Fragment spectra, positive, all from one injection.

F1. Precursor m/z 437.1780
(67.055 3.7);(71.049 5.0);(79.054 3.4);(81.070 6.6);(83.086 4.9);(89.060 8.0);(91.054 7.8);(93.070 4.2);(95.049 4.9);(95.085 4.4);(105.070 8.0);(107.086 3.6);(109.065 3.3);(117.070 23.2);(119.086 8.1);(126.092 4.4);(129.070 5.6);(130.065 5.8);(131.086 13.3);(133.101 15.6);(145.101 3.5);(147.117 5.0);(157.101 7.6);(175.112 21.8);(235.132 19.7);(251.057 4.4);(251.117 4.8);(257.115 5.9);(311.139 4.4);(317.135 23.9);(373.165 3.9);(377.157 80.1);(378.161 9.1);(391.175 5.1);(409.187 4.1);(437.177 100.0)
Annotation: C20H30NaO9+; most likely C20H30O9 as [M+Na]+. No structure assigned. Confidence 0.96. Elutes at 261 s.
Peak assignments: 67.055 C5H7+; 71.049 C4H7O+; 79.054 C6H7+; 81.070 C6H9+; 83.086 C6H11+; 89.060 C4H9O2+; 91.054 C7H7+; 93.070 C7H9+; 95.049 C6H7O+; 95.085 C7H11+; 105.070 C8H9+; 107.086 C8H11+; 109.065 C7H9O+; 117.070 C9H9+; 119.086 C9H11+; 129.070 C10H9+; 131.086 C10H11+; 145.101 C11H13+; 147.117 C11H15+; 157.101 C12H13+; 175.112 C12H15O+; 235.132 C14H19O3+; 257.115 C14H18NaO3+; 317.135 C16H22NaO5+; 377.157 C18H26NaO7+ loss of C2H4O2; 437.177 C20H30NaO9+ precursor

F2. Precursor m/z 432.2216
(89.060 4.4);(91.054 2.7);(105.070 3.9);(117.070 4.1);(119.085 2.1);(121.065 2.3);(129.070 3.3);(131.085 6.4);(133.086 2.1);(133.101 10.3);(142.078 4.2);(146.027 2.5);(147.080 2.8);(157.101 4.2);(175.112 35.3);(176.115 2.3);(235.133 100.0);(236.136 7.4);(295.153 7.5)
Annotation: C20H34NO9+; most likely C20H30O9 as [M+NH4]+. No structure assigned. Confidence 0.99. Elutes at 264 s.
Peak assignments: 89.060 C4H9O2+; 117.070 C9H9+; 131.085 C10H11+; 157.101 C12H13+; 175.112 C12H15O+; 235.133 C14H19O3+; 295.153 C16H23O5+

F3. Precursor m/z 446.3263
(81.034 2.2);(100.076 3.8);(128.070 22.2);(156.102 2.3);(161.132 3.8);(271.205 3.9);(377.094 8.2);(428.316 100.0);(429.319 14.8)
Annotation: The ion is C27H44NO4+. Likely class: Steroids and steroid derivatives. Confidence 1.00. Elutes at 263 s.
Peak assignments: 128.070 C6H10NO2+; 428.316 C27H42NO3+ loss of H2O

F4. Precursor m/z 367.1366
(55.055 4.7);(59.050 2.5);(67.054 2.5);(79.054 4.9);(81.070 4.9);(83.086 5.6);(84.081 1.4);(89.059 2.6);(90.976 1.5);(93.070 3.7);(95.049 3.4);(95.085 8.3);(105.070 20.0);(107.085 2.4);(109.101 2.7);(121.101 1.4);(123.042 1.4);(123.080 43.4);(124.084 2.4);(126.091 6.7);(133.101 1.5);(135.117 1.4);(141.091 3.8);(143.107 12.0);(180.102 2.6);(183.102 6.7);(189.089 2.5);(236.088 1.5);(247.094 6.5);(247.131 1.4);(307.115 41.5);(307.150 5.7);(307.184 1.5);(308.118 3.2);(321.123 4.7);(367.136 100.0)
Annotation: C16H24NaO8+; most likely C16H24O8 as [M+Na]+. No structure assigned. Likely class: Carboxylic acids and derivatives. Confidence 0.97. Elutes at 255 s.
Chance of each structure for C16H24O8 [M+Na]+: CC(=O)OC1C(C)C(C)C(OC(C)=O)C(OC(C)=O)C1OC(C)=O (0.25); [(2R,3S)-2,3,5-triacetyloxyoct-7-enyl] acetate, C=CCC(CC(OC(C)=O)C(COC(C)=O)OC(C)=O)OC(C)=O (0.06); (2,3,4-triacetyloxy-5-methylcyclohexyl)methyl acetate, CC(=O)OCC1CC(C)C(OC(C)=O)C(OC(C)=O)C1OC(C)=O (0.05); [(1R,2S,5R,6S)-2,5,6-triacetyloxycyclooctyl] acetate, CC(=O)OC1CCC(OC(C)=O)C(OC(C)=O)CCC1OC(C)=O (0.04); other (0.60)
Peak assignments: 55.055 C4H7+; 59.050 C3H7O+; 67.054 C5H7+; 79.054 C6H7+; 81.070 C6H9+; 83.086 C6H11+; 89.059 C4H9O2+; 93.070 C7H9+; 95.049 C6H7O+; 95.085 C7H11+; 105.070 C8H9+; 107.085 C8H11+; 109.101 C8H13+; 123.080 C8H11O+; 141.091 C8H13O2+; 143.107 C8H15O2+; 183.102 C10H15O3+; 189.089 C10H14NaO2+; 247.094 C12H16NaO4+; 307.115 C14H20NaO6+ loss of C2H4O2; 367.136 C16H24NaO8+ precursor

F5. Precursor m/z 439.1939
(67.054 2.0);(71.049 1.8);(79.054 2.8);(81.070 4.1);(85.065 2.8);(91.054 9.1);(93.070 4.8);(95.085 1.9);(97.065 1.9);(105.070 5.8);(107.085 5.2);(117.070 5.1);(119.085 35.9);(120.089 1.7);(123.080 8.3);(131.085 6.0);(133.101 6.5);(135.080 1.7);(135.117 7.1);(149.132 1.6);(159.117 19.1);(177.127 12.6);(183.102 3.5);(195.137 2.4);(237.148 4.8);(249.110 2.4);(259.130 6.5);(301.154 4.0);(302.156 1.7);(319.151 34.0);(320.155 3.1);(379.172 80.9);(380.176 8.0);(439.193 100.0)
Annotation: C20H32NaO9+; most likely C20H32O9 as [M+Na]+. No structure assigned. Confidence 0.99. Elutes at 267 s.
Peak assignments: 81.070 C6H9+; 91.054 C7H7+; 93.070 C7H9+; 105.070 C8H9+; 107.085 C8H11+; 117.070 C9H9+; 119.085 C9H11+; 123.080 C8H11O+; 131.085 C10H11+; 135.117 C10H15+; 159.117 C12H15+; 177.127 C12H17O+; 183.102 C10H15O3+; 237.148 C14H21O3+; 259.130 C14H20NaO3+; 319.151 C16H24NaO5+; 379.172 C18H28NaO7+ loss of C2H4O2; 439.193 C20H32NaO9+ precursor

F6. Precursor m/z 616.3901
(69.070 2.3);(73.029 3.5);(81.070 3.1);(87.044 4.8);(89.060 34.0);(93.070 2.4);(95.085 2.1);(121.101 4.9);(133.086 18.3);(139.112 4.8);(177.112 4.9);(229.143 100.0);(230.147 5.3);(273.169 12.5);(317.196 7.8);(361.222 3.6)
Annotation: C28H58NO13+; most likely C28H54O13 as [M+NH4]+. No structure assigned. Confidence 0.96. Elutes at 259 s.
Chance of each structure for C28H54O13 [M+NH4]+: O=C(CCCCCCCCC(=O)OCCOCCOCCOCCOCCO)OCCOCCOCCOCCO (in silico) (0.09); O=C(O)CCCCCCCCC(=O)OCCOCCOCCOCCOCCOCCOCCOCCOCCO (in silico) (0.07); other (0.84)
Peak assignments: 87.044 C4H7O2+; 89.060 C4H9O2+; 121.101 C9H13+; 139.112 C9H15O+; 177.112 C8H17O4+; 229.143 C12H21O4+; 273.169 C14H25O5+; 317.196 C16H29O6+

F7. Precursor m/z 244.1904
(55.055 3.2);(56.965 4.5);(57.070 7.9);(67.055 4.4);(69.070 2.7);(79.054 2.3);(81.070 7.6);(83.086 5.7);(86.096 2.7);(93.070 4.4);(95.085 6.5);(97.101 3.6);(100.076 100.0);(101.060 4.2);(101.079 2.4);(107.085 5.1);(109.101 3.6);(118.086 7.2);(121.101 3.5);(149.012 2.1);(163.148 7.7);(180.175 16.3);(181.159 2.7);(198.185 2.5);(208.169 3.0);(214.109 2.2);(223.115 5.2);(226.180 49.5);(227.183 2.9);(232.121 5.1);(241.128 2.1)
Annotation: C13H26NO3+; most likely C13H25NO3 as [M+H]+. No structure assigned. Likely class: Fatty Acyls. Confidence 0.89. Elutes at 259 s.
Chance of each structure for C13H25NO3 [M+H]+: 13-amino-13-oxotridecanoic acid, NC(=O)CCCCCCCCCCCC(=O)O (in silico) (0.21); other (0.79)
Peak assignments: 57.070 C4H9+; 67.055 C5H7+; 81.070 C6H9+; 83.086 C6H11+; 93.070 C7H9+; 95.085 C7H11+; 100.076 C5H10NO+; 101.060 C5H9O2+; 107.085 C8H11+; 118.086 C5H12NO2+; 163.148 C12H19+ loss of CH7NO3; 180.175 C12H22N+ loss of CH2O2 + H2O; 226.180 C13H24NO2+ loss of H2O

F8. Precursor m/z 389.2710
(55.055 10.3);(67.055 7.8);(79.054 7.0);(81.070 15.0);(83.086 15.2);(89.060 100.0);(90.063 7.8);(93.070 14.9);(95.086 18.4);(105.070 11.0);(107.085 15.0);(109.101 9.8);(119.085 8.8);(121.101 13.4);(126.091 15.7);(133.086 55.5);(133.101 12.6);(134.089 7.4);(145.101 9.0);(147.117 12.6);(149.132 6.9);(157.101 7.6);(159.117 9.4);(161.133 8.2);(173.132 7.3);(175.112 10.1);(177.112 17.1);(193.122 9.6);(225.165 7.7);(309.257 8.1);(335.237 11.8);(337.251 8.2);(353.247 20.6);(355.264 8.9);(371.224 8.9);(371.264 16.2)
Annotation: The ion is C24H37O4+. Confidence 0.99. Elutes at 260 s.
Peak assignments: 55.055 C4H7+; 67.055 C5H7+; 79.054 C6H7+; 81.070 C6H9+; 83.086 C6H11+; 93.070 C7H9+; 95.086 C7H11+; 105.070 C8H9+; 107.085 C8H11+; 109.101 C8H13+; 119.085 C9H11+; 121.101 C9H13+; 145.101 C11H13+; 147.117 C11H15+; 149.132 C11H17+; 157.101 C12H13+; 159.117 C12H15+; 161.133 C12H17+; 173.132 C13H17+; 175.112 C12H15O+; 193.122 C12H17O2+; 225.165 C17H21+; 309.257 C23H33+ loss of CH4O4; 335.237 C24H31O+ loss of 3 H2O; 353.247 C24H33O2+ loss of 2 H2O

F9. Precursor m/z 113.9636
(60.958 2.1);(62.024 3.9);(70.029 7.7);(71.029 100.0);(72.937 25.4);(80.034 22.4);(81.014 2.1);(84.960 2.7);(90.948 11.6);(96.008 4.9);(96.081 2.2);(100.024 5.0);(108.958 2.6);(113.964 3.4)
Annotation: No confident match or formula. Elutes at 257 s.

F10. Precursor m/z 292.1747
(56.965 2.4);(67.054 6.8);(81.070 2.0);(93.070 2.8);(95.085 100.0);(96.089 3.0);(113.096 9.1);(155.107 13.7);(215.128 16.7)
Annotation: C13H26NO6+; most likely C13H22O6 as [M+NH4]+. No structure assigned. Confidence 0.98. Elutes at 265 s.
Peak assignments: 67.054 C5H7+; 95.085 C7H11+; 113.096 C7H13O+; 155.107 C9H15O2+; 215.128 C11H19O4+ loss of C2H7NO2

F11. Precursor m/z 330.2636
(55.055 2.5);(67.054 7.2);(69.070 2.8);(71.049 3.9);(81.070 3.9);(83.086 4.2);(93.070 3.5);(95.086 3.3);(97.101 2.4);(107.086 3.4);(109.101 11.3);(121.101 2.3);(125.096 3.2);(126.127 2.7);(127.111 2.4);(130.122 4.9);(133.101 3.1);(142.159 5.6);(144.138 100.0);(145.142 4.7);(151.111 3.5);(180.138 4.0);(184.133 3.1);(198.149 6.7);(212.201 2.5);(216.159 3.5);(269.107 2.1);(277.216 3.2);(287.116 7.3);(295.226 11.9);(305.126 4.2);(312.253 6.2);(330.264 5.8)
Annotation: C18H36NO4+; most likely C18H35NO4 as [M+H]+. No structure assigned. Confidence 0.78. Elutes at 260 s.
Peak assignments: 67.054 C5H7+; 83.086 C6H11+; 109.101 C8H13+; 130.122 C7H16NO+; 142.159 C9H20N+; 144.138 C8H18NO+; 198.149 C11H20NO2+; 295.226 C18H31O3+ loss of H2O + NH3; 312.253 C18H34NO3+ loss of H2O; 330.264 C18H36NO4+ precursor

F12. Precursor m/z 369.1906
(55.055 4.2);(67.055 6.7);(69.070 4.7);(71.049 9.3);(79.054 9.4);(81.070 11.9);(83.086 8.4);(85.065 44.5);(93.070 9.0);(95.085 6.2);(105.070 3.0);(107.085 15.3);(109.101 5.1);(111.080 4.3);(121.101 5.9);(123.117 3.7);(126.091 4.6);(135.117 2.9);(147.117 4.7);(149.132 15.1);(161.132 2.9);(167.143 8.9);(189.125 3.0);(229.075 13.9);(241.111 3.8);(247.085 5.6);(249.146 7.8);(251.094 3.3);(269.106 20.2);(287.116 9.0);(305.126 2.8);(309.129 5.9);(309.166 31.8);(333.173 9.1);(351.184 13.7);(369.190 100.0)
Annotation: C17H30NaO7+; most likely C17H30O7 as [M+Na]+. No structure assigned. Confidence 0.92. Elutes at 262 s.
Peak assignments: 55.055 C4H7+; 67.055 C5H7+; 69.070 C5H9+; 71.049 C4H7O+; 79.054 C6H7+; 81.070 C6H9+; 83.086 C6H11+; 85.065 C5H9O+; 93.070 C7H9+; 95.085 C7H11+; 105.070 C8H9+; 107.085 C8H11+; 109.101 C8H13+; 111.080 C7H11O+; 121.101 C9H13+; 123.117 C9H15+; 135.117 C10H15+; 147.117 C11H15+; 149.132 C11H17+; 161.132 C12H17+; 167.143 C11H19O+; 189.125 C11H18NaO+; 249.146 C13H22NaO3+; 309.129 C14H22NaO6+ loss of C3H8O; 309.166 C15H26NaO5+ loss of C2H4O2; 369.190 C17H30NaO7+ precursor

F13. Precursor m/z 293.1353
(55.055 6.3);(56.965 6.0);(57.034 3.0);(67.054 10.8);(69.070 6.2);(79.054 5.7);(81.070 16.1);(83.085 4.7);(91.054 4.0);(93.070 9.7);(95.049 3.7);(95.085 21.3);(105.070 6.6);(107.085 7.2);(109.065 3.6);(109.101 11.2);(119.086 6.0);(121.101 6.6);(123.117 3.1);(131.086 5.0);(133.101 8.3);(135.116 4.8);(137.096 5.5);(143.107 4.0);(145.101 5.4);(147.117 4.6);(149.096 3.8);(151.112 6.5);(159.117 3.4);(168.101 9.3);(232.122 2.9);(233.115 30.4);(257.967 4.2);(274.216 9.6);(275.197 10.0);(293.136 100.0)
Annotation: C14H22NaO5+; most likely C14H22O5 as [M+Na]+. No structure assigned. Confidence 0.95. Elutes at 252 s.
Peak assignments: 55.055 C4H7+; 57.034 C3H5O+; 67.054 C5H7+; 69.070 C5H9+; 79.054 C6H7+; 81.070 C6H9+; 83.085 C6H11+; 91.054 C7H7+; 93.070 C7H9+; 95.049 C6H7O+; 95.085 C7H11+; 105.070 C8H9+; 107.085 C8H11+; 109.065 C7H9O+; 109.101 C8H13+; 119.086 C9H11+; 121.101 C9H13+; 123.117 C9H15+; 131.086 C10H11+; 135.116 C10H15+; 137.096 C9H13O+; 143.107 C8H15O2+; 145.101 C11H13+; 147.117 C11H15+; 149.096 C10H13O+; 151.112 C10H15O+; 159.117 C12H15+; 233.115 C12H18NaO3+ loss of C2H4O2; 293.136 C14H22NaO5+ precursor

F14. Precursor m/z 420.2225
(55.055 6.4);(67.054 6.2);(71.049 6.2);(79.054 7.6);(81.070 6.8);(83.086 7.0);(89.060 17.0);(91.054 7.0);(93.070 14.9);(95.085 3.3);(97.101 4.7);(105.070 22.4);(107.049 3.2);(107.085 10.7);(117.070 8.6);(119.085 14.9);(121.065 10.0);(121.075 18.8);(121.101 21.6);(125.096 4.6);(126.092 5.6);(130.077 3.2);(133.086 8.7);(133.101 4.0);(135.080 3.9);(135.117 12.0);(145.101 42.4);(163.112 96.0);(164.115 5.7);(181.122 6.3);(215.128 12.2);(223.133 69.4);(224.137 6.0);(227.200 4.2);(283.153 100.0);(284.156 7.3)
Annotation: C19H34NO9+; most likely C19H30O9 as [M+NH4]+. No structure assigned. Confidence 0.99. Elutes at 254 s.
Chance of each structure for C19H30O9 [M+NH4]+: CC(=O)OCC(OC(C)=O)C(OC(C)=O)C1OC(C)(C)CC(OC(C)=O)C1C (0.07); CCC(OC(C)=O)C(C)C1OC(OC(C)=O)(C(=O)OC)CC(OC(C)=O)C1C (0.03); other (0.90)
Peak assignments: 55.055 C4H7+; 67.054 C5H7+; 71.049 C4H7O+; 79.054 C6H7+; 81.070 C6H9+; 83.086 C6H11+; 89.060 C4H9O2+; 91.054 C7H7+; 93.070 C7H9+; 97.101 C7H13+; 105.070 C8H9+; 107.085 C8H11+; 117.070 C9H9+; 119.085 C9H11+; 121.065 C8H9O+; 121.101 C9H13+; 125.096 C8H13O+; 135.117 C10H15+; 145.101 C11H13+; 163.112 C11H15O+; 181.122 C11H17O2+; 215.128 C11H19O4+; 223.133 C13H19O3+; 227.200 C14H27O2+; 283.153 C15H23O5+

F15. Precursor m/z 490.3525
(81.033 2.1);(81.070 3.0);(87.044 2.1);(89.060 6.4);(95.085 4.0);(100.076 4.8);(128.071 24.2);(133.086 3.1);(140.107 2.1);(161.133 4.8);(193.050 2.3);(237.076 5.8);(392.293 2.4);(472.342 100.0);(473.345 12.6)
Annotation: The ion is C29H48NO5+. Confidence 0.99. Elutes at 257 s.
Peak assignments: 95.085 C7H11+; 100.076 C5H10NO+; 128.071 C6H10NO2+; 161.133 C12H17+; 237.076 C12H13O5+; 472.342 C29H46NO4+ loss of H2O

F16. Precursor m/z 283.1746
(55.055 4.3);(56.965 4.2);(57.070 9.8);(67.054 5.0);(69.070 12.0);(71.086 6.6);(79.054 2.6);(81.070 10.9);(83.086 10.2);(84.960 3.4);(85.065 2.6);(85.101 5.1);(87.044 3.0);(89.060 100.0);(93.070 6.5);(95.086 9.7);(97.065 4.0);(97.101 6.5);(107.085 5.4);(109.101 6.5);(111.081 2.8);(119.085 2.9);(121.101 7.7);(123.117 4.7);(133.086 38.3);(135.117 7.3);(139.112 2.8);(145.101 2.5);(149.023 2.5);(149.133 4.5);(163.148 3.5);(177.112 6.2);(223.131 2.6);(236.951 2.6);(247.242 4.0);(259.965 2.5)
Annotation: [M+H]+ of C12H26O7: Hexaethylene glycol, OCCOCCOCCOCCOCCOCCO, or an isomer much like it. Confidence 0.91. Elutes at 257 s.
Chance of each structure for C12H26O7 [M+H]+: Hexaethylene glycol, OCCOCCOCCOCCOCCOCCO (0.46); other (0.54)
Peak assignments: 55.055 C4H7+; 57.070 C4H9+; 67.054 C5H7+; 69.070 C5H9+; 71.086 C5H11+; 81.070 C6H9+; 83.086 C6H11+; 85.101 C6H13+; 89.060 C4H9O2+; 93.070 C7H9+; 95.086 C7H11+; 97.101 C7H13+; 107.085 C8H11+; 109.101 C8H13+; 121.101 C9H13+; 123.117 C9H15+; 135.117 C10H15+; 149.133 C11H17+; 177.112 C8H17O4+

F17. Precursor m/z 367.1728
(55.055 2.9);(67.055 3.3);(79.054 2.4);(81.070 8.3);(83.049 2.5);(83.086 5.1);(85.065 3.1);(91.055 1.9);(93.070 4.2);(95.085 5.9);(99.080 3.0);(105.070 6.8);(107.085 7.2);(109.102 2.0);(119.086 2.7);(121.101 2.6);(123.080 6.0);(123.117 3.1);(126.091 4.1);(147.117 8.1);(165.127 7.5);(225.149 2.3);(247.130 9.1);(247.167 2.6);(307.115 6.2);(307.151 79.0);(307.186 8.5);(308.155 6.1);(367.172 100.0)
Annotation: C17H28NaO7+; most likely C17H28O7 as [M+Na]+. No structure assigned. Confidence 0.94. Elutes at 267 s.
Peak assignments: 67.055 C5H7+; 81.070 C6H9+; 83.086 C6H11+; 93.070 C7H9+; 95.085 C7H11+; 105.070 C8H9+; 107.085 C8H11+; 123.080 C8H11O+; 147.117 C11H15+; 165.127 C11H17O+; 247.130 C13H20NaO3+; 307.115 C14H20NaO6+ loss of C3H8O; 307.151 C15H24NaO5+ loss of C2H4O2; 367.172 C17H28NaO7+ precursor

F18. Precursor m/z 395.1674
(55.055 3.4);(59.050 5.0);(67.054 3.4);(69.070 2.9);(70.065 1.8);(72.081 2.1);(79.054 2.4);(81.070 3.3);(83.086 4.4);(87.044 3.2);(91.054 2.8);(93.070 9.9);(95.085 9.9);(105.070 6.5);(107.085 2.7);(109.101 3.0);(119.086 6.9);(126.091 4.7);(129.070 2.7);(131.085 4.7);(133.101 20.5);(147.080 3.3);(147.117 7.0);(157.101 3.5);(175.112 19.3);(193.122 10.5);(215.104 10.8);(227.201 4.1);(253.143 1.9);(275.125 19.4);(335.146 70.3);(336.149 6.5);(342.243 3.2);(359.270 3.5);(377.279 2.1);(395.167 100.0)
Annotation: C18H28NaO8+; most likely C18H28O8 as [M+Na]+. No structure assigned. Confidence 0.98. Elutes at 266 s.
Chance of each structure for C18H28O8 [M+Na]+: CC(=O)OC(C)CC(CC(CC1CCCC(=O)O1)OC(C)=O)OC(C)=O (in silico) (0.06); CC(=O)OC(C)C(OC(C)=O)C(OC(C)=O)C1(C)OC(=O)CCC1(C)C (0.04); other (0.90)
Peak assignments: 55.055 C4H7+; 59.050 C3H7O+; 67.054 C5H7+; 69.070 C5H9+; 81.070 C6H9+; 83.086 C6H11+; 87.044 C4H7O2+; 91.054 C7H7+; 93.070 C7H9+; 95.085 C7H11+; 105.070 C8H9+; 109.101 C8H13+; 119.086 C9H11+; 131.085 C10H11+; 147.080 C10H11O+; 147.117 C11H15+; 157.101 C12H13+; 175.112 C12H15O+; 193.122 C12H17O2+; 215.104 C12H16NaO2+; 227.201 C14H27O2+; 275.125 C14H20NaO4+; 335.146 C16H24NaO6+ loss of C2H4O2; 395.167 C18H28NaO8+ precursor

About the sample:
Sample origin: Homo sapiens
Acquired on: Q Exactive
Study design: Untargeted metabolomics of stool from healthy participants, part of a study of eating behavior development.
Material: stool
Method: C18 RP-UHPLC, Q Exactive, positive mode
Clinical group: healthy
Extract: ethanol-water (9:1)
Dataset: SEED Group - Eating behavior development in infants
Keywords: Metabolomics
